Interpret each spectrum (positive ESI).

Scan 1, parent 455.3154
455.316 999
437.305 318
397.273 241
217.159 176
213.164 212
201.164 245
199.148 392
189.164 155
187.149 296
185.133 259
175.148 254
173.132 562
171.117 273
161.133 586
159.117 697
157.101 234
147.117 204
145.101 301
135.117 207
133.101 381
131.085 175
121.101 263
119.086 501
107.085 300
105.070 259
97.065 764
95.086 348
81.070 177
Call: Peaks explained: 173.132 C13H17+, 161.133 C12H17+, 159.117 C12H15+, 119.086 C9H11+. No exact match. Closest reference: Machaerogenin, CC1(CO)CC2C3=CCC4C5(C)CCC(O)C(C)(C)C5CCC4(C)C3(C)CCC23CC1OC3=O ([M+H]+ 471.3469), shifted by -16.0313 (-CH4). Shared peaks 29, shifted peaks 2. So [M+H]+ of C29H42O4. The formula is firmer than the structure. Observed at 287 s.

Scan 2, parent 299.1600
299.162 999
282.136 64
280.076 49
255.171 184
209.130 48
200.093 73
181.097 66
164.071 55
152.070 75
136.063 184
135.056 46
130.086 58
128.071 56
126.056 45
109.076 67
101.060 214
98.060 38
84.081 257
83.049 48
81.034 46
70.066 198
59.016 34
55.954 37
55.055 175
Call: Fragments: 101.060 C5H9O2+, 84.081 C5H10N+, 70.066 C4H8N+. Ion formula probably C14H23N2O5+. Observed at 25 s.

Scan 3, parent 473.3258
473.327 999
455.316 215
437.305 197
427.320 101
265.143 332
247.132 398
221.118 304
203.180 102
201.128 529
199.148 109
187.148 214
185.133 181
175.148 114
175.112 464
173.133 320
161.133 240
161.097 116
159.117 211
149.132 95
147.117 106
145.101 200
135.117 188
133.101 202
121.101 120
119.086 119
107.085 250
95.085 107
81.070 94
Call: Fragments: 247.132 C15H19O3+, 201.128 C14H17O+, 175.112 C12H15O+. Ion formula C29H45O5+; adduct and structure open. Likely class: Prenol lipids. Observed at 261 s.

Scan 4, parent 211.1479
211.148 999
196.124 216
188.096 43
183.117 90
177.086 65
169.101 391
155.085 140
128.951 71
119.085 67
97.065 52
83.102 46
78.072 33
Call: Assigned ions: 183.117 C14H15+, 169.101 C13H13+, 155.085 C12H11+, 119.085 C9H11+. Ion formula C16H19+; adduct and structure open. Observed at 349 s.

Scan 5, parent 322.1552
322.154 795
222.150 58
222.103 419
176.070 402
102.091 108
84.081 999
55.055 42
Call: Peaks explained: 222.103 C14H12N3+, 176.070 C10H10NO2+, 102.091 C5H12NO+, 84.081 C5H10N+. Formula only (level 4): C19H19N3O2, [M+H]+. Observed at 158 s.

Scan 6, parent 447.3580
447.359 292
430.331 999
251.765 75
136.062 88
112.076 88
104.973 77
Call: Fragments: 430.331 C27H44NO3+, 112.076 C6H10NO+. Ion formula C27H47N2O3+; adduct and structure open. Observed at 244 s.
Chance of each structure for C27H46N2O3 [M+H]+: CC(=CCC(=O)NCCCN)C1CCC2C3C(O)CC4CC(O)CCC4(C)C3CCC12C (in silico) (0.12) | other (0.88)

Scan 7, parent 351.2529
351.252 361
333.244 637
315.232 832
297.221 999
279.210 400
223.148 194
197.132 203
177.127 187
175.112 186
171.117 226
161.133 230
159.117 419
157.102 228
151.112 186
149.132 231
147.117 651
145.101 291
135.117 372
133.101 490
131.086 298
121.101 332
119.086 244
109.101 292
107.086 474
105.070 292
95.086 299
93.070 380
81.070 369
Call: Main product ions: 315.232 C21H31O2+, 297.221 C21H29O+, 147.117 C11H15+. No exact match. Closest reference: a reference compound, CC(CCC(=O)O)C1CCC2C3C(=O)C(O)C4CC(O)CCC4(C)C3CCC12C ([M+H]+ 407.2792), shifted by -56.0262 (-C3H4O). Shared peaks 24, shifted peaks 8. So [M+H]+ of C21H34O4. The scaffold is a hypothesis. Observed at 238 s.

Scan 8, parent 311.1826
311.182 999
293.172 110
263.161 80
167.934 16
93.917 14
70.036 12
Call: Main product ions: 293.172 C15H26NaO4+, 263.161 C14H24NaO3+. Ion formula C15H28NaO5+; adduct and structure open. Observed at 154 s.

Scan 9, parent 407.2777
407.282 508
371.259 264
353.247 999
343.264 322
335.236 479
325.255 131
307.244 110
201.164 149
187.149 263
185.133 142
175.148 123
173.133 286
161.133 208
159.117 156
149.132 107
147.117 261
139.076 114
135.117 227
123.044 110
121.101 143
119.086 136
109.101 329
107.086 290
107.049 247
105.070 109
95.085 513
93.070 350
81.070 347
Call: Main product ions: 353.247 C24H33O2+, 335.236 C24H31O+, 95.085 C7H11+, 93.070 C7H9+. Level 3: C24H38O5 | [M+H]+ | CC(CCC(=O)O)C1CCC2C3C(=O)C(O)C4CC(O)CCC4(C)C3CCC12C or isomer. Observed at 300 s.

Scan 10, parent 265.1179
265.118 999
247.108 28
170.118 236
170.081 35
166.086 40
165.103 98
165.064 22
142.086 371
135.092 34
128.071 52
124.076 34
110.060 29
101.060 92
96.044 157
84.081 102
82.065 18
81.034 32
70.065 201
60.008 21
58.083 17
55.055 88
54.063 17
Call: Fragments: 165.103 C9H13N2O+, 142.086 C7H12NO2+, 101.060 C5H9O2+, 96.044 C5H6NO+, 84.081 C5H10N+, 70.065 C4H8N+. Ion formula C13H17N2O4+; adduct and structure open. Observed at 25 s.

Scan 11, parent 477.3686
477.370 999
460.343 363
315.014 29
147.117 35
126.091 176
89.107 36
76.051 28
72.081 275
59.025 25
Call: Peaks explained: 460.343 C28H46NO4+, 126.091 C7H12NO+, 72.081 C4H10N+. Ion formula C28H49N2O4+; adduct and structure open. Likely class: Steroids and steroid derivatives. Observed at 227 s.

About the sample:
Sample origin: Rattus norvegicus
Mass spectrometer: Q Exactive
Extract: 50% MeOH
Method: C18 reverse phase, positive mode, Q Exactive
Material: cecum
Setting: site MI
Project: CMI - SEED - Cecum Metabolomics
Keywords: rat, cecum, SEED, CMI
